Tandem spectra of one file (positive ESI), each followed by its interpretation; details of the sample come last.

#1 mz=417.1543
81.0705	5	C6H9+
83.0861	5	C6H11+
93.0703	5	C7H9+
95.0861	6	C7H11+
99.0445	20	C5H7O2+
107.0495	5	C7H7O+
107.0859	5	C8H11+
111.0820	6
123.0806	7	C8H11O+
125.0963	7	C8H13O+
131.0493	7	C9H7O+
145.0649	5	C10H9O+
161.0596	5	C10H9O2+
163.0753	9	C10H11O2+
167.0702	100	C9H11O3+
168.0736	9
173.0597	21	C11H9O2+
181.0495	60	C9H9O4+
182.0531	7
191.0702	50	C11H11O3+
192.0738	8
205.0857	10	C12H13O3+
217.0861	6	C13H13O3+
233.0805	11	C13H13O4+ (C9H12O4 lost)
235.0959	7	C13H15O4+ (C9H10O4 lost)
315.0858	7	C17H15O6+ (C5H10O2 lost)
330.1095	13	C18H18O6+•
387.1436	11	C21H23O7+ (CH2O lost)
Call: Composition C22H25O8+; not identified further. Confidence 0.96. RT = 209 s

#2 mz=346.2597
85.0653	15	C5H9O+
93.0704	17	C7H9+
99.0445	18	C5H7O2+
99.0820	12
105.0715	18
107.0858	34	C8H11+
109.1015	21	C8H13+
119.0872	13
123.0806	24	C8H11O+
125.0962	32	C8H13O+
127.0754	15	C7H11O2+
127.1119	44	C8H15O+
133.1012	16	C10H13+
143.0722	13
151.1117	20	C10H15O+ (C8H21NO4 lost)
155.1066	35	C9H15O2+ (C9H21NO3 lost)
165.1273	14	C11H17O+ (C7H19NO4 lost)
169.1222	19	C10H17O2+ (C8H19NO3 lost)
175.1481	24	C13H19+ (C5H17NO5 lost)
189.1301	23
193.1587	61
211.1692	96	C13H23O2+ (C5H13NO3 lost)
212.1725	17
275.2005	42	C18H27O2+ (H9NO3 lost)
293.2107	53	C18H29O3+ (2 H2O + NH3 lost)
311.2213	100	C18H31O4+ (H2O + NH3 lost)
312.2248	23
313.1648	13
Call: Likely formula C18H32O5 ([M+NH4]+, ion C18H36NO5+). Confidence 0.91. RT = 203 s

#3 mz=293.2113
85.0289	17	C4H5O2+
93.0703	17	C7H9+
95.0860	22	C7H11+ (C11H18O3 lost)
99.0444	17	C5H7O2+ (C13H22O lost)
105.0702	27	C8H9+ (C10H20O3 lost)
107.0858	47	C8H11+ (C10H18O3 lost)
119.0857	17	C9H11+ (C9H18O3 lost)
121.1013	19	C9H13+ (C9H16O3 lost)
123.0806	34	C8H11O+ (C10H18O2 lost)
125.0598	23	C7H9O2+ (C11H20O lost)
125.0962	29	C8H13O+ (C10H16O2 lost)
127.1118	53	C8H15O+ (C10H14O2 lost)
133.1012	19	C10H13+ (C8H16O3 lost)
135.1168	20	C10H15+ (C8H14O3 lost)
147.1167	15	C11H15+ (C7H14O3 lost)
149.0960	19	C10H13O+ (C8H16O2 lost)
155.1066	28	C9H15O2+ (C9H14O lost)
163.1116	16	C11H15O+ (C7H14O2 lost)
175.1481	24	C13H19+ (C5H10O3 lost)
189.1273	25	C13H17O+ (C5H12O2 lost)
191.1065	16	C12H15O2+ (C6H14O lost)
193.1586	35	C13H21O+ (C5H8O2 lost)
209.1171	100	C12H17O3+ (C6H12 lost)
211.0752	30
211.1691	19	C13H23O2+ (C5H6O lost)
237.0907	20
275.2049	16
277.1216	40
Call: Composition C18H29O3+; not identified further. Confidence 0.99. RT = 204 s

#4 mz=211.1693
81.0704	13	C6H9+ (C7H14O2 lost)
83.0861	12	C6H11+ (C7H12O2 lost)
93.0703	20	C7H9+ (C6H14O2 lost)
95.0860	22	C7H11+ (C6H12O2 lost)
97.0652	10	C6H9O+ (C7H14O lost)
99.0445	94	C5H7O2+ (C8H16 lost)
100.0477	6
105.0338	18
105.0702	10	C8H9+ (C5H14O2 lost)
107.0858	23	C8H11+ (C5H12O2 lost)
109.1015	9	C8H13+ (C5H10O2 lost)
119.0857	25
123.0806	8	C8H11O+ (C5H12O lost)
123.1170	10	C9H15+ (C4H8O2 lost)
125.0962	10	C8H13O+ (C5H10O lost)
133.1012	44	C10H13+ (C3H10O2 lost)
134.1045	6
135.1168	100	C10H15+ (C3H8O2 lost)
136.1202	15
141.0909	23	C8H13O2+ (C5H10 lost)
147.1168	9	C11H15+ (C2H8O2 lost)
149.0597	29
153.0910	9	C9H13O2+ (C4H10 lost)
153.1273	9	C10H17O+ (C3H6O lost)
175.1480	62	C13H19+ (2 H2O lost)
176.1514	12
193.1586	14	C13H21O+ (H2O lost)
211.1690	10	precursor
Call: Likely formula C13H22O2 ([M+H]+, ion C13H23O2+). Confidence 0.98. RT = 212 s

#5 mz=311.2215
85.0653	26	C5H9O+
93.0703	26	C7H9+
95.0860	23	C7H11+
99.0445	29	C5H7O2+
99.0808	34	C6H11O+
105.0702	46	C8H9+
107.0858	88	C8H11+
109.1015	37	C8H13+
119.0857	26	C9H11+ (C9H20O4 lost)
121.1014	21	C9H13+ (C9H18O4 lost)
123.0806	45	C8H11O+ (C10H20O3 lost)
125.0962	84	C8H13O+ (C10H18O3 lost)
127.0755	23	C7H11O2+ (C11H20O2 lost)
127.1118	71	C8H15O+ (C10H16O3 lost)
133.1012	27	C10H13+ (C8H18O4 lost)
135.1168	24	C10H15+ (C8H16O4 lost)
147.1168	26	C11H15+ (C7H16O4 lost)
149.0960	25	C10H13O+ (C8H18O3 lost)
151.1117	25	C10H15O+ (C8H16O3 lost)
155.1066	53	C9H15O2+ (C9H16O2 lost)
165.1273	28	C11H17O+ (C7H14O3 lost)
169.1222	19	C10H17O2+ (C8H14O2 lost)
175.1481	60	C13H19+ (C5H12O4 lost)
189.1273	45
193.1587	100	C13H21O+ (C5H10O3 lost)
211.1691	84	C13H23O2+ (C5H8O2 lost)
275.2002	38	C18H27O2+ (2 H2O lost)
293.2106	40	C18H29O3+ (H2O lost)
Call: Composition C18H31O4+; not identified further. Confidence 1.00. RT = 205 s

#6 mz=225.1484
81.0705	17	C6H9+ (C7H12O3 lost)
85.0654	79	C5H9O+ (C8H12O2 lost)
93.0704	23	C7H9+ (C6H12O3 lost)
95.0496	15	C6H7O+ (C7H14O2 lost)
95.0860	23	C7H11+ (C6H10O3 lost)
99.0444	36	C5H7O2+ (C8H14O lost)
105.0714	15
107.0859	41	C8H11+ (C5H10O3 lost)
109.0651	34	C7H9O+ (C6H12O2 lost)
109.1015	41	C8H13+ (C5H8O3 lost)
119.0857	16	C9H11+ (C4H10O3 lost)
121.1014	27	C9H13+ (C4H8O3 lost)
123.0806	62	C8H11O+ (C5H10O2 lost)
125.0962	21	C8H13O+ (C5H8O2 lost)
133.1012	29	C10H13+ (C3H8O3 lost)
140.0832	18
147.1169	17	C11H15+ (C2H6O3 lost)
149.0961	30	C10H13O+ (C3H8O2 lost)
151.1118	25	C10H15O+ (C3H6O2 lost)
155.1066	86	C9H15O2+ (C4H6O lost)
163.1118	15	C11H15O+ (C2H6O2 lost)
167.0703	17	C9H11O3+ (C4H10 lost)
167.1066	16	C10H15O2+ (C3H6O lost)
173.1325	15
180.1382	32
207.1379	50	C13H19O2+ (H2O lost)
209.1534	21
225.1482	100	precursor
Call: Composition C13H21O3+; not identified further. Confidence 1.00. RT = 200 s

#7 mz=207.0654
91.0547	18	C7H7+ (C4H4O4 lost)
93.0339	12	C6H5O+ (C5H6O3 lost)
93.0703	13	C7H9+ (C4H2O4 lost)
95.0495	11	C6H7O+ (C5H4O3 lost)
98.9757	22
106.0417	22	C7H6O+•
116.9861	13
119.0493	22	C8H7O+ (C3H4O3 lost)
121.0649	35	C8H9O+ (C3H2O3 lost)
123.0806	10	C8H11O+ (C3O3 lost)
125.0598	10	C7H9O2+ (C4H2O2 lost)
133.1011	10
145.0283	15	C9H5O2+ (C2H6O2 lost)
147.0440	26	C9H7O2+ (C2H4O2 lost)
149.0597	55	C9H9O2+ (C2H2O2 lost)
149.0960	18
151.0753	19	C9H11O2+ (C2O2 lost)
153.0908	11
158.9964	33
164.0466	27	C9H8O3+•
175.0801	12
177.0069	24
177.0545	50	C10H9O3+ (CH2O lost)
179.0701	32	C10H11O3+ (CO lost)
181.0860	10
184.0855	21
192.0415	12	C10H8O4+•
207.0651	100	precursor
Call: Composition C11H11O4+; not identified further. Confidence 0.92. RT = 210 s

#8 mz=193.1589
79.0548	2
81.0704	6	C6H9+ (C7H12O lost)
91.0546	4
93.0703	16	C7H9+ (C6H12O lost)
95.0859	6	C7H11+ (C6H10O lost)
105.0701	10	C8H9+ (C5H12O lost)
107.0858	23	C8H11+ (C5H10O lost)
108.0890	2
109.0649	2
109.1014	3
111.0806	2
119.0856	18	C9H11+ (C4H10O lost)
121.1013	3
123.0806	3
123.1169	5	C9H15+ (C4H6O lost)
133.0649	4
133.1012	34	C10H13+ (C3H8O lost)
134.1045	4
135.0441	3
135.0816	2
135.1167	100	C10H15+ (C3H6O lost)
136.1201	13
137.0960	6	C9H13O+ (C4H8 lost)
147.1167	5	C11H15+ (C2H6O lost)
161.0595	7
175.1480	41	C13H19+ (H2O lost)
176.1513	7
193.1585	22	precursor
Call: Likely formula C13H20O ([M+H]+, ion C13H21O+). Confidence 0.80. RT = 212 s.
Ranked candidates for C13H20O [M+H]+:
  Ionone, CC(=O)C=CC1C(C)=CCCC1(C)C 0.10
  1-(3-methyl-6-prop-1-en-2-ylcyclohex-2-en-1-yl)propan-2-one, C=C(C)C1CCC(C)=CC1CC(C)=O 0.05
  pseudoionone, CC(=O)C=CC=C(C)CCC=C(C)C 0.04
  none of these 0.81

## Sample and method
Source given for the study: environmental samples
Mass spectrometer: Q-Exactive
Preparation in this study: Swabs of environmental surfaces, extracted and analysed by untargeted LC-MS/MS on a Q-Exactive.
Material: environmental swab
Setting: human habitat
Project: MS Human Habitat Group 2
